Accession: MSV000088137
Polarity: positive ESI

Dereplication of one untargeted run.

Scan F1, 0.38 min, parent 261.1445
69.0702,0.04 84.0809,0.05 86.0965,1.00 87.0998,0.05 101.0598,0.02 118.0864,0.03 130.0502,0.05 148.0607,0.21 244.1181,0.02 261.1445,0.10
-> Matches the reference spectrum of Leu-Glu. Formula C11H20N2O5, ion [M+H]+, structure CC(C)CC(N)C(=O)NC(CCC(=O)O)C(=O)O. Alternative with the same formula: Isoleucylglutamate (CCC(C)C(N)C(=O)NC(CCC(=O)O)C(=O)O). Belongs to Organic acids and derivatives / Carboxylic acids and derivatives.
Fragment ions: m/z 261.1445 C11H21N2O5+ precursor; m/z 148.0607 C5H10NO4+; m/z 130.0502 C5H8NO3+; m/z 118.0864 C5H12NO2+; m/z 86.0965 C5H12N+; m/z 84.0809 C5H10N+; m/z 69.0702 C5H9+

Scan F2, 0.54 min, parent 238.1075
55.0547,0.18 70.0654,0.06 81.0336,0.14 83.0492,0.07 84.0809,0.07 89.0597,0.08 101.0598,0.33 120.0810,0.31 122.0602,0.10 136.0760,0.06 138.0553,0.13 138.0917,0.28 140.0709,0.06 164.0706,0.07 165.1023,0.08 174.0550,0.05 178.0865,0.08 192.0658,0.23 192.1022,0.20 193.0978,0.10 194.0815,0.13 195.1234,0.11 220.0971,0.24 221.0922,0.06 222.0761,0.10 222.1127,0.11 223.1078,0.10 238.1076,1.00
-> Likely formula C12H15NO4 ([M+H]+, ion C12H16NO4+).
Fragment ions: m/z 238.1076 C12H16NO4+ precursor; m/z 222.0761 C11H12NO4+ (CH4 lost); m/z 220.0971 C12H14NO3+ (H2O lost); m/z 194.0815 C10H12NO3+ (C2H4O lost); m/z 192.1022 C11H14NO2+ (CH2O2 lost); m/z 192.0658 C10H10NO3+ (C2H6O lost); m/z 178.0865 C10H12NO2+ (C2H4O2 lost); m/z 174.0550 C10H8NO2+ (C2H8O2 lost); m/z 164.0706 C9H10NO2+ (C3H6O2 lost); m/z 140.0709 C7H10NO2+ (C5H6O2 lost); m/z 138.0917 C8H12NO+; m/z 138.0553 C7H8NO2+; m/z 136.0760 C8H10NO+; m/z 122.0602 C7H8NO+; m/z 120.0810 C8H10N+; m/z 101.0598 C5H9O2+; m/z 89.0597 C4H9O2+; m/z 84.0809 C5H10N+; m/z 83.0492 C5H7O+; m/z 81.0336 C5H5O+; m/z 70.0654 C4H8N+; m/z 55.0547 C4H7+

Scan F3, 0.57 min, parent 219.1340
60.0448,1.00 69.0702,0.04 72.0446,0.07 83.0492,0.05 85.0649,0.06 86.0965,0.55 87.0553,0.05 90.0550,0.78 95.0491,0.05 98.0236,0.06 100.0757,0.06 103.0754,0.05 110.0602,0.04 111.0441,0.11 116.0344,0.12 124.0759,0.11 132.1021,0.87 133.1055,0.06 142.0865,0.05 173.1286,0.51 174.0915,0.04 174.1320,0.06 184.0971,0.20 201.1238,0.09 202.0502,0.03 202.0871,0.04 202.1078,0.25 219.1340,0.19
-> Formula C9H18N2O4, ion [M+H]+. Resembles Serylleucine (CC(C)CC(NC(=O)C(N)CO)C(=O)O) but not peak for peak; possibly an isomer. (Organic acids and derivatives / Carboxylic acids and derivatives).
Fragment ions: m/z 219.1340 C9H19N2O4+ precursor; m/z 202.1078 C9H16NO4+ (NH3 lost); m/z 201.1238 C9H17N2O3+ (H2O lost); m/z 184.0971 C9H14NO3+ (H2O + NH3 lost); m/z 173.1286 C8H17N2O2+ (CH2O2 lost); m/z 132.1021 C6H14NO2+ (C3H5NO2 lost); m/z 90.0550 C3H8NO2+; m/z 87.0553 C3H7N2O+; m/z 86.0965 C5H12N+; m/z 60.0448 C2H6NO+
